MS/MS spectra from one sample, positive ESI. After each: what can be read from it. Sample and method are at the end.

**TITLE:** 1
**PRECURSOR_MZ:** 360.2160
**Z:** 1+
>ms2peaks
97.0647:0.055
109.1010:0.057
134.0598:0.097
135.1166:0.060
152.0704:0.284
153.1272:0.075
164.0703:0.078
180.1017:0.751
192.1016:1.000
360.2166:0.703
The ion is C21H30NO4+. Estimated probability 1.00. RT 5.1 min.
Peaks:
- 360.2166 C21H30NO4+ precursor
- 192.1016 C11H14NO2+
- 180.1017 C10H14NO2+
- 164.0703 C9H10NO2+
- 153.1272 C10H17O+
- 152.0704 C8H10NO2+
- 135.1166 C10H15+
- 134.0598 C8H8NO+
- 109.1010 C8H13+
- 97.0647 C6H9O+

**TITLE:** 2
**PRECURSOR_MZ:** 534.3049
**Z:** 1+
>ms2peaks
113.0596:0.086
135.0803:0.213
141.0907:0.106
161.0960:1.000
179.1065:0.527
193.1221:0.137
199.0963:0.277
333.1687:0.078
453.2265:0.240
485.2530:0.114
Ion C29H44NO8+, likely [M+NH4]+ of C29H40O8; structure open. Estimated probability 0.99. RT 5.2 min.
Peaks:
- 485.2530 C28H37O7+
- 453.2265 C27H33O6+
- 333.1687 C19H25O5+
- 199.0963 C10H15O4+
- 193.1221 C12H17O2+
- 179.1065 C11H15O2+
- 161.0960 C11H13O+
- 141.0907 C8H13O2+
- 135.0803 C9H11O+
- 113.0596 C6H9O2+

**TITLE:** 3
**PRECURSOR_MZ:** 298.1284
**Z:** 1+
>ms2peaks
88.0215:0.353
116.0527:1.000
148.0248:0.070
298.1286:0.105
Tentative composition C15H24NOS2+. Estimated probability 0.51. RT 5.2 min.
Peaks:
- 298.1286 C15H24NOS2+ precursor
- 148.0248 C5H10NS2+
- 116.0527 C5H10NS+
- 88.0215 C3H6NS+

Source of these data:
Organism or sample type: Homo sapiens
Mass spectrometer: Q Exactive
Method: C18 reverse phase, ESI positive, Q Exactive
Material: tooth powder
Clinical group: no disease reported
Extract: methanol-water (1:1)
Data set: phase2 1000 teeth
